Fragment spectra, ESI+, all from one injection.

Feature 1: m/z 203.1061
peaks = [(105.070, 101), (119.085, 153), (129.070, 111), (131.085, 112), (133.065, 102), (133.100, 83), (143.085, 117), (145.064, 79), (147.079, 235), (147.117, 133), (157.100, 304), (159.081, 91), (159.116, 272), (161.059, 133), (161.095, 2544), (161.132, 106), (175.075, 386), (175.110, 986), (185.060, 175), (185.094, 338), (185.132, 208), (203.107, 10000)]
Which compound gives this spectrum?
Composition C13H15O2+; not identified further. (p = 1.00). Retention time: 15.1 min.
Peak assignments: 119.085: C9H11+ (loss of C4H4O2) | 129.070: C10H9+ (loss of C3H6O2) | 131.085: C10H11+ (loss of C3H4O2) | 133.065: C9H9O+ (loss of C4H6O) | 143.085: C11H11+ (loss of C2H4O2) | 147.079: C10H11O+ (loss of C3H4O) | 157.100: C12H13+ (loss of CH2O2) | 159.116: C12H15+ (loss of CO2) | 161.059: C10H9O2+ (loss of C3H6) | 161.095: C11H13O+ (loss of C2H2O) | 175.075: C11H11O2+ (loss of C2H4) | 175.110: C12H15O+ (loss of CO) | 185.094: C13H13O+ (loss of H2O) | 203.107: C13H15O2+ precursor

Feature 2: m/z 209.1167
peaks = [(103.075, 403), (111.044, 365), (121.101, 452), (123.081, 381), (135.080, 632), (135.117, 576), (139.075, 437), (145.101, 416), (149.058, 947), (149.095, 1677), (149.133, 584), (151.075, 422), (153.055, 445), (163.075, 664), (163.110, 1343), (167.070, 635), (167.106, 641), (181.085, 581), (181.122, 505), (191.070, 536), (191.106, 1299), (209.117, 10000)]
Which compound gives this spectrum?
Composition C12H17O3+; not identified further. (p = 0.99). Retention time: 15.1 min.
Peak assignments: 103.075: C5H11O2+ | 111.044: C6H7O2+ (loss of C6H10O) | 121.101: C9H13+ (loss of C3H4O3) | 123.081: C8H11O+ (loss of C4H6O2) | 135.080: C9H11O+ (loss of C3H6O2) | 135.117: C10H15+ (loss of C2H2O3) | 139.075: C8H11O2+ (loss of C4H6O) | 145.101: C11H13+ (loss of CH2O2 + H2O) | 149.058: C9H9O2+ (loss of C3H8O) | 149.095: C10H13O+ (loss of C2H4O2) | 151.075: C9H11O2+ (loss of C3H6O) | 153.055: C8H9O3+ (loss of C4H8) | 163.075: C10H11O2+ (loss of C2H6O) | 163.110: C11H15O+ (loss of CH2O2) | 167.070: C9H11O3+ (loss of C3H6) | 167.106: C10H15O2+ (loss of C2H2O) | 181.085: C10H13O3+ (loss of C2H4) | 181.122: C11H17O2+ (loss of CO) | 191.106: C12H15O2+ (loss of H2O) | 209.117: C12H17O3+ precursor

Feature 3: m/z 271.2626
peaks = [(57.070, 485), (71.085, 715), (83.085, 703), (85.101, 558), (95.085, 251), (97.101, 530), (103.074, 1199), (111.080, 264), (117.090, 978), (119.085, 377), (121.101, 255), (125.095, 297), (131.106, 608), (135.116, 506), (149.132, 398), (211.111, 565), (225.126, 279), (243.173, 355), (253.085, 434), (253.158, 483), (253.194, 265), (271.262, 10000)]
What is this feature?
Likely formula C17H34O2 ([M+H]+, ion C17H35O2+). (p = 0.94). Retention time: 15.2 min.
Peak assignments: 57.070: C4H9+ | 71.085: C5H11+ | 83.085: C6H11+ | 85.101: C6H13+ | 95.085: C7H11+ | 97.101: C7H13+ | 103.074: C5H11O2+ | 111.080: C7H11O+ | 117.090: C6H13O2+ | 121.101: C9H13+ | 125.095: C8H13O+ | 131.106: C7H15O2+ | 135.116: C10H15+ | 149.132: C11H17+ | 271.262: C17H35O2+ precursor

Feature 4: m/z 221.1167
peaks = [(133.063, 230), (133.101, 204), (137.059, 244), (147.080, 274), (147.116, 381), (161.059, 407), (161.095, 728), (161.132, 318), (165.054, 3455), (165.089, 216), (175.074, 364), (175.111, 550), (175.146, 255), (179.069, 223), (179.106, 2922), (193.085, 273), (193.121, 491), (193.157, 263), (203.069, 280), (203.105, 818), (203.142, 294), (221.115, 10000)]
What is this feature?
Composition C13H17O3+; not identified further. (p = 1.00). Retention time: 15.2 min.
Peak assignments: 133.063: C9H9O+ (loss of C4H8O2) | 133.101: C10H13+ (loss of C3H4O3) | 137.059: C8H9O2+ (loss of C5H8O) | 147.080: C10H11O+ (loss of C3H6O2) | 147.116: C11H15+ (loss of C2H2O3) | 161.059: C10H9O2+ (loss of C3H8O) | 161.095: C11H13O+ (loss of C2H4O2) | 165.054: C9H9O3+ (loss of C4H8) | 165.089: C10H13O2+ (loss of C3H4O) | 175.074: C11H11O2+ (loss of C2H6O) | 175.111: C12H15O+ (loss of CH2O2) | 179.069: C10H11O3+ (loss of C3H6) | 179.106: C11H15O2+ (loss of C2H2O) | 193.085: C11H13O3+ (loss of C2H4) | 193.121: C12H17O2+ (loss of CO) | 203.105: C13H15O2+ (loss of H2O) | 221.115: C13H17O3+ precursor

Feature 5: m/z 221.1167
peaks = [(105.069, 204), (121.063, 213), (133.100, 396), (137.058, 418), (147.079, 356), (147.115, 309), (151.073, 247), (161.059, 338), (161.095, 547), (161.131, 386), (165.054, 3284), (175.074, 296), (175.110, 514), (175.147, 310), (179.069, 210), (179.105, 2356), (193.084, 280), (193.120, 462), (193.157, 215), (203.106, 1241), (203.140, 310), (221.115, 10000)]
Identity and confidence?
Composition C13H17O3+; not identified further. (p = 1.00). Retention time: 15.2 min.
Peak assignments: 105.069: C8H9+ | 121.063: C8H9O+ | 133.100: C10H13+ (loss of C3H4O3) | 137.058: C8H9O2+ (loss of C5H8O) | 147.079: C10H11O+ (loss of C3H6O2) | 147.115: C11H15+ (loss of C2H2O3) | 161.059: C10H9O2+ (loss of C3H8O) | 161.095: C11H13O+ (loss of C2H4O2) | 165.054: C9H9O3+ (loss of C4H8) | 175.074: C11H11O2+ (loss of C2H6O) | 175.110: C12H15O+ (loss of CH2O2) | 179.069: C10H11O3+ (loss of C3H6) | 179.105: C11H15O2+ (loss of C2H2O) | 193.084: C11H13O3+ (loss of C2H4) | 193.120: C12H17O2+ (loss of CO) | 203.106: C13H15O2+ (loss of H2O) | 221.115: C13H17O3+ precursor

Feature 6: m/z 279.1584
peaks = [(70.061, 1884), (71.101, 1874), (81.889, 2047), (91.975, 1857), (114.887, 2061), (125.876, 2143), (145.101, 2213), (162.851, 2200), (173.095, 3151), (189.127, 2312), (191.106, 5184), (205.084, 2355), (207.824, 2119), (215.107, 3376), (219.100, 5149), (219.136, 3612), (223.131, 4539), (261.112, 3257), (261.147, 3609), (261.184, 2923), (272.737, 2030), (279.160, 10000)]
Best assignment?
Composition C16H23O4+; not identified further. (p = 0.97). Retention time: 15.3 min.
Peak assignments: 145.101: C11H13+ | 173.095: C12H13O+ | 189.127: C13H17O+ (loss of C3H6O3) | 191.106: C12H15O2+ (loss of C4H8O2) | 205.084: C12H13O3+ (loss of C4H10O) | 219.100: C13H15O3+ (loss of C3H8O) | 219.136: C14H19O2+ (loss of C2H4O2) | 223.131: C13H19O3+ (loss of C3H4O) | 261.147: C16H21O3+ (loss of H2O) | 279.160: C16H23O4+ precursor

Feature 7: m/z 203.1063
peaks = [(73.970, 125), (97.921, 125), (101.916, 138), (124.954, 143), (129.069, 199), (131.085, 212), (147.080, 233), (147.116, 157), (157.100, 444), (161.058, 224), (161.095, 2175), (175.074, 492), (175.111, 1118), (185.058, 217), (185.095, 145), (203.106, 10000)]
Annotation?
Composition C13H15O2+; not identified further. (p = 1.00). Retention time: 15.3 min.
Peak assignments: 129.069: C10H9+ (loss of C3H6O2) | 131.085: C10H11+ (loss of C3H4O2) | 147.080: C10H11O+ (loss of C3H4O) | 147.116: C11H15+ (loss of C2O2) | 157.100: C12H13+ (loss of CH2O2) | 161.058: C10H9O2+ (loss of C3H6) | 161.095: C11H13O+ (loss of C2H2O) | 175.074: C11H11O2+ (loss of C2H4) | 175.111: C12H15O+ (loss of CO) | 185.095: C13H13O+ (loss of H2O) | 203.106: C13H15O2+ precursor

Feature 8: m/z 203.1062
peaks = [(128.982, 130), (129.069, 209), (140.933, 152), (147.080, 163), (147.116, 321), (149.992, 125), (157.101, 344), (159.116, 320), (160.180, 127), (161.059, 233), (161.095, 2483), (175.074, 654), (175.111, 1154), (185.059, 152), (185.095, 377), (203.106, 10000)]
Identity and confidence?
Composition C13H15O2+; not identified further. (p = 1.00). Retention time: 15.3 min.
Peak assignments: 129.069: C10H9+ (loss of C3H6O2) | 147.080: C10H11O+ (loss of C3H4O) | 147.116: C11H15+ (loss of C2O2) | 157.101: C12H13+ (loss of CH2O2) | 159.116: C12H15+ (loss of CO2) | 161.059: C10H9O2+ (loss of C3H6) | 161.095: C11H13O+ (loss of C2H2O) | 175.074: C11H11O2+ (loss of C2H4) | 175.111: C12H15O+ (loss of CO) | 185.095: C13H13O+ (loss of H2O) | 203.106: C13H15O2+ precursor

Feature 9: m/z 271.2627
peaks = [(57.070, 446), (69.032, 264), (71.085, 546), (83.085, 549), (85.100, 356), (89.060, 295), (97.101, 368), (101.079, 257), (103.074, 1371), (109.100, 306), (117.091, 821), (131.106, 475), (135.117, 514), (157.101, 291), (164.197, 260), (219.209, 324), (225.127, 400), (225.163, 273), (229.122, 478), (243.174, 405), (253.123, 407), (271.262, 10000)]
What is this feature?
Composition C17H35O2+; not identified further. Class: Fatty Acyls. (p = 0.99). Retention time: 15.4 min.
Peak assignments: 57.070: C4H9+ | 71.085: C5H11+ | 83.085: C6H11+ | 85.100: C6H13+ | 97.101: C7H13+ | 103.074: C5H11O2+ | 109.100: C8H13+ | 117.091: C6H13O2+ | 131.106: C7H15O2+ | 135.117: C10H15+ | 219.209: C16H27+ (loss of CH8O2) | 271.262: C17H35O2+ precursor
Candidates for C17H34O2 [M+H]+, with the chance of each: Methyl hexadecanoate, CCCCCCCCCCCCCCCC(=O)OC (0.07) | Ethyl pentadecanoate, CCCCCCCCCCCCCCC(=O)OCC (0.04) | none of these (0.89)

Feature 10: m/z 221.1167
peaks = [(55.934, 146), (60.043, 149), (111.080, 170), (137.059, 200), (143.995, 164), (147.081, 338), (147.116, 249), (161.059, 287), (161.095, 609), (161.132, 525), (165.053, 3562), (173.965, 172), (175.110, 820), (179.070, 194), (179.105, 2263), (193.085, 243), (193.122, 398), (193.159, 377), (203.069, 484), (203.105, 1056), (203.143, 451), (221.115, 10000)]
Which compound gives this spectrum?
Composition C13H17O3+; not identified further. (p = 1.00). Retention time: 15.4 min.
Peak assignments: 111.080: C7H11O+ | 137.059: C8H9O2+ (loss of C5H8O) | 147.116: C11H15+ (loss of C2H2O3) | 161.059: C10H9O2+ (loss of C3H8O) | 161.095: C11H13O+ (loss of C2H4O2) | 165.053: C9H9O3+ (loss of C4H8) | 175.110: C12H15O+ (loss of CH2O2) | 179.070: C10H11O3+ (loss of C3H6) | 179.105: C11H15O2+ (loss of C2H2O) | 193.085: C11H13O3+ (loss of C2H4) | 193.122: C12H17O2+ (loss of CO) | 203.105: C13H15O2+ (loss of H2O) | 221.115: C13H17O3+ precursor

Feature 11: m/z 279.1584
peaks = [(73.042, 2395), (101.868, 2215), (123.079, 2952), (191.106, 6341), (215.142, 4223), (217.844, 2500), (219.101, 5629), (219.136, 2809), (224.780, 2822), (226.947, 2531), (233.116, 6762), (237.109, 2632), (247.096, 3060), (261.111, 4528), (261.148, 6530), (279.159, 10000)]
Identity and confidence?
Composition C16H23O4+; not identified further. (p = 0.98). Retention time: 15.5 min.
Peak assignments: 123.079: C8H11O+ | 191.106: C12H15O2+ (loss of C4H8O2) | 215.142: C15H19O+ (loss of CH2O2 + H2O) | 219.136: C14H19O2+ (loss of C2H4O2) | 233.116: C14H17O3+ (loss of C2H6O) | 261.148: C16H21O3+ (loss of H2O) | 279.159: C16H23O4+ precursor

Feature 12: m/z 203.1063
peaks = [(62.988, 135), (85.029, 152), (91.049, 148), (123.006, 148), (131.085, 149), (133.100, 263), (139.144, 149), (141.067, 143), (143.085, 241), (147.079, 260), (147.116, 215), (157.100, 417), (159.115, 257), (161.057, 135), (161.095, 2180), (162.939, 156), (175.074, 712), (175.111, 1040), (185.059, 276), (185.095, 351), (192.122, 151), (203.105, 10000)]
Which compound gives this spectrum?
Composition C13H15O2+; not identified further. (p = 1.00). Retention time: 15.5 min.
Peak assignments: 85.029: C4H5O2+ | 131.085: C10H11+ (loss of C3H4O2) | 133.100: C10H13+ (loss of C3H2O2) | 143.085: C11H11+ (loss of C2H4O2) | 147.079: C10H11O+ (loss of C3H4O) | 147.116: C11H15+ (loss of C2O2) | 157.100: C12H13+ (loss of CH2O2) | 159.115: C12H15+ (loss of CO2) | 161.095: C11H13O+ (loss of C2H2O) | 175.074: C11H11O2+ (loss of C2H4) | 175.111: C12H15O+ (loss of CO) | 185.095: C13H13O+ (loss of H2O) | 203.105: C13H15O2+ precursor

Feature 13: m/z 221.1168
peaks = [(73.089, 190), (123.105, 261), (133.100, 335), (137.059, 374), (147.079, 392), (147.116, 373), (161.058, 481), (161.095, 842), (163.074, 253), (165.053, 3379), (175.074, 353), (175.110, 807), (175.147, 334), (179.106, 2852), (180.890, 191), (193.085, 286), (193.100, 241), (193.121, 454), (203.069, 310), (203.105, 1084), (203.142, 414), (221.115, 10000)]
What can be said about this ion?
Composition C13H17O3+; not identified further. (p = 1.00). Retention time: 15.7 min.
Peak assignments: 133.100: C10H13+ (loss of C3H4O3) | 137.059: C8H9O2+ (loss of C5H8O) | 147.079: C10H11O+ (loss of C3H6O2) | 147.116: C11H15+ (loss of C2H2O3) | 161.058: C10H9O2+ (loss of C3H8O) | 161.095: C11H13O+ (loss of C2H4O2) | 163.074: C10H11O2+ (loss of C3H6O) | 165.053: C9H9O3+ (loss of C4H8) | 175.074: C11H11O2+ (loss of C2H6O) | 175.110: C12H15O+ (loss of CH2O2) | 179.106: C11H15O2+ (loss of C2H2O) | 193.085: C11H13O3+ (loss of C2H4) | 193.121: C12H17O2+ (loss of CO) | 203.105: C13H15O2+ (loss of H2O) | 221.115: C13H17O3+ precursor

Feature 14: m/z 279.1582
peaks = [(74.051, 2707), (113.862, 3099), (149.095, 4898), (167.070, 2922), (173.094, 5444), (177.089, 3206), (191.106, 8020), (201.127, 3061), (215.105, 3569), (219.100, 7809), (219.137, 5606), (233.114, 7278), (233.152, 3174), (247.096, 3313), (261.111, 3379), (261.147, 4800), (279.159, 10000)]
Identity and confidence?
Composition C16H23O4+; not identified further. (p = 0.99). Retention time: 15.7 min.
Peak assignments: 149.095: C10H13O+ | 173.094: C12H13O+ | 177.089: C11H13O2+ | 191.106: C12H15O2+ (loss of C4H8O2) | 201.127: C14H17O+ (loss of C2H6O3) | 215.105: C14H15O2+ (loss of C2H8O2) | 219.100: C13H15O3+ (loss of C3H8O) | 219.137: C14H19O2+ (loss of C2H4O2) | 233.152: C15H21O2+ (loss of CH2O2) | 261.147: C16H21O3+ (loss of H2O) | 279.159: C16H23O4+ precursor
Candidates for C16H24O5 [M+H-H2O]+, with the chance of each: Gregatin F1, CCCC1=C(C(=O)OC)C(=O)C(C)(C=CCCC(C)O)O1 (0.10) | Pestalotheol J, CC(C)=CC(=O)C1=CC(O)C2(O)CC(C(C)(C)O)OC2C1 (0.04) | none of these (0.86)

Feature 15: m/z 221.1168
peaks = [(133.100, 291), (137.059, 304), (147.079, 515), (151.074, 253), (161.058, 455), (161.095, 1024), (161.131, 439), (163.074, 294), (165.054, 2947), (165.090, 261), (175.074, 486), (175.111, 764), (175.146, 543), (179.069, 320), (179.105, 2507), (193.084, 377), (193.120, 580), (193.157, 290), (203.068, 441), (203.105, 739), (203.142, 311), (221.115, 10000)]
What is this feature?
Composition C13H17O3+; not identified further. (p = 1.00). Retention time: 15.9 min.
Peak assignments: 133.100: C10H13+ (loss of C3H4O3) | 137.059: C8H9O2+ (loss of C5H8O) | 147.079: C10H11O+ (loss of C3H6O2) | 151.074: C9H11O2+ (loss of C4H6O) | 161.058: C10H9O2+ (loss of C3H8O) | 161.095: C11H13O+ (loss of C2H4O2) | 163.074: C10H11O2+ (loss of C3H6O) | 165.054: C9H9O3+ (loss of C4H8) | 165.090: C10H13O2+ (loss of C3H4O) | 175.074: C11H11O2+ (loss of C2H6O) | 175.111: C12H15O+ (loss of CH2O2) | 179.069: C10H11O3+ (loss of C3H6) | 179.105: C11H15O2+ (loss of C2H2O) | 193.084: C11H13O3+ (loss of C2H4) | 193.120: C12H17O2+ (loss of CO) | 203.105: C13H15O2+ (loss of H2O) | 221.115: C13H17O3+ precursor

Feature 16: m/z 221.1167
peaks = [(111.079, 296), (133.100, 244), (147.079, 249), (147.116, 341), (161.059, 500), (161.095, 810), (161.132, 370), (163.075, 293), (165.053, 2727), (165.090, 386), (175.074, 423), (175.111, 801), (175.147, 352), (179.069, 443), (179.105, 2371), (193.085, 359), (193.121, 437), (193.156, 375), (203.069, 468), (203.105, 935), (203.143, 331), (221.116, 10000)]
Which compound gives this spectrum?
Composition C13H17O3+; not identified further. (p = 1.00). Retention time: 15.9 min.
Peak assignments: 111.079: C7H11O+ | 133.100: C10H13+ (loss of C3H4O3) | 147.079: C10H11O+ (loss of C3H6O2) | 147.116: C11H15+ (loss of C2H2O3) | 161.059: C10H9O2+ (loss of C3H8O) | 161.095: C11H13O+ (loss of C2H4O2) | 163.075: C10H11O2+ (loss of C3H6O) | 165.053: C9H9O3+ (loss of C4H8) | 165.090: C10H13O2+ (loss of C3H4O) | 175.074: C11H11O2+ (loss of C2H6O) | 175.111: C12H15O+ (loss of CH2O2) | 179.069: C10H11O3+ (loss of C3H6) | 179.105: C11H15O2+ (loss of C2H2O) | 193.085: C11H13O3+ (loss of C2H4) | 193.121: C12H17O2+ (loss of CO) | 203.105: C13H15O2+ (loss of H2O) | 221.116: C13H17O3+ precursor

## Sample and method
Source given for the study: environmental samples
Mass spectrometer: LTQ Orbitrap Elite
This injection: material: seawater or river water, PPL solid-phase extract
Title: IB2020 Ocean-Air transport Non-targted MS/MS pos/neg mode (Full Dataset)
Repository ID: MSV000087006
